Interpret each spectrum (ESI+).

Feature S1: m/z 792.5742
(603.535,100) (C39H71O4+)
(198.975,65)
(604.539,44)
(265.253,14) (C18H33O+)
(184.073,11) (C5H15NO4P+)
(339.290,8) (C21H39O3+)
(95.086,7) (C7H11+)
(81.070,5) (C6H9+)
(83.086,5) (C6H11+)
(109.102,5) (C8H13+)
Annotation?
The ion is best explained as C42H83NO10P+. Retention 23.4 min.

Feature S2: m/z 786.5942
(311.294,100) (C20H39O2+)
(184.073,56) (C5H15NO4P+)
(89.060,42)
(133.086,19)
(312.298,19)
(195.003,16)
(71.086,9) (C5H11+)
(177.112,8)
(85.102,7) (C6H13+)
(57.071,7) (C4H9+)
Annotation?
Level 3: PC 36:2 | C44H84NO8P | [M+H]+. Retention 23.0 min.

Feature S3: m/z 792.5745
(603.535,100) (C39H71O4+)
(198.975,88)
(604.539,43)
(265.253,15) (C18H33O+)
(95.086,8) (C7H11+)
(339.290,8) (C21H39O3+)
(216.985,6)
(792.583,6) (C42H83NO10P+ precursor)
(109.102,5) (C8H13+)
(135.118,5) (C10H15+)
What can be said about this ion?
Level 4: C42H83NO10P+. Retention 23.0 min.

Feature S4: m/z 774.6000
(605.551,100) (C39H73O4+)
(603.537,86) (C39H71O4+)
(184.074,68) (C5H15NO4P+)
(170.058,52) (C4H13NO4P+)
(606.555,45)
(195.003,35)
(95.086,27) (C7H11+)
(72.082,26) (C4H10N+)
(109.102,21) (C8H13+)
(81.070,20) (C6H9+)
Identity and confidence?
phosphatidylcholine; PC 35:1; C43H84NO8P; [M+H]+. Retention 23.5 min.

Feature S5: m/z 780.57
(591.536,100) (C38H71O4+)
(592.540,37)
(590.519,16)
(198.974,14)
(95.086,13) (C7H11+)
(184.073,10)
(83.086,9) (C6H11+)
(81.071,8) (C6H9+)
(326.379,5) (C22H48N+)
(92.041,5)
Which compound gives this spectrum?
[M+NH4]+ of PG 35:1, C41H79O10P (rule-based lipid annotation). Retention 23.4 min.

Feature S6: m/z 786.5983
(184.074,100) (C5H15NO4P+)
(195.003,22)
(89.060,18)
(210.977,14)
(311.294,13) (C20H39O2+)
(71.086,6) (C5H11+)
(85.102,5) (C6H13+)
(57.071,5) (C4H9+)
(133.086,4)
(185.077,4)
What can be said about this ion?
Fragments are those of a phosphatidylcholine. Mass fits PC 36:2, C44H84NO8P, as [M+H]+. Retention 23.3 min.

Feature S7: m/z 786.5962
(184.074,100) (C5H15NO4P+)
(311.294,51) (C20H39O2+)
(89.060,35)
(195.003,26)
(210.977,14)
(71.087,13) (C5H11+)
(133.086,13)
(85.102,9) (C6H13+)
(57.071,9) (C4H9+)
(312.298,9)
Identity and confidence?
phosphatidylcholine; PC 36:2; C44H84NO8P; [M+H]+. Sum composition; the individual chains are not resolved. Retention 23.2 min.

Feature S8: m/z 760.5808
(184.074,100) (C5H15NO4P+)
(89.060,34)
(133.086,22)
(71.086,7) (C5H11+)
(177.112,6)
(85.102,5) (C6H13+)
(57.071,5) (C4H9+)
(117.091,4)
(185.077,4)
(87.045,3)
What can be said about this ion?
Lipid: PC 34:1 (C42H82NO8P, [M+H]+). Retention 23.1 min.

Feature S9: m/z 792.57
(198.975,100)
(603.536,73) (C39H71O4+)
(604.539,31)
(265.253,10) (C18H33O+)
(216.985,7)
(95.086,7) (C7H11+)
(339.289,6) (C21H39O3+)
(109.102,5) (C8H13+)
(97.102,4) (C7H13+)
(83.086,4) (C6H11+)
Identity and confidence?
Formula only (level 4): ion C42H83NO10P+; adduct uncertain. Retention 23.3 min.

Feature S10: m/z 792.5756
(603.535,100) (C39H71O4+)
(198.975,86)
(604.538,45)
(265.253,14) (C18H33O+)
(69.046,10)
(95.086,9) (C7H11+)
(339.289,9) (C21H39O3+)
(92.041,6)
(83.086,6) (C6H11+)
(81.071,6) (C6H9+)
Identity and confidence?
Level 4: C42H83NO10P+. Retention 22.9 min.

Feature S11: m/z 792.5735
(198.975,100)
(603.535,98) (C39H71O4+)
(604.538,47)
(265.253,13) (C18H33O+)
(339.291,8) (C21H39O3+)
(95.086,7) (C7H11+)
(216.985,7)
(81.071,6) (C6H9+)
(109.102,6) (C8H13+)
(121.101,5) (C9H13+)
Which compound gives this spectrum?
Precursor ion composition C42H83NO10P+; no structure assigned. Retention 23.1 min.

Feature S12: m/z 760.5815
(184.074,100) (C5H15NO4P+)
(89.060,18)
(133.086,12)
(71.086,4) (C5H11+)
(185.077,4)
(177.112,3)
(86.097,3)
(57.071,3)
(85.102,2)
Identity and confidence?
PC 34:1, C42H82NO8P, [M+H]+; phosphatidylcholine by its class-specific fragments. Sum composition; the individual chains are not resolved. Retention 23.2 min.

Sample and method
Source: Nostoc punctiforme
Acquired on: Q Exactive
Preparation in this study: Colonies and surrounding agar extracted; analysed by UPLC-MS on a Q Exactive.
Genotype: wild type
Strain: ATCC 29133 (PCC 73102)
Project: Nostoc punctiforme ATCC 29133
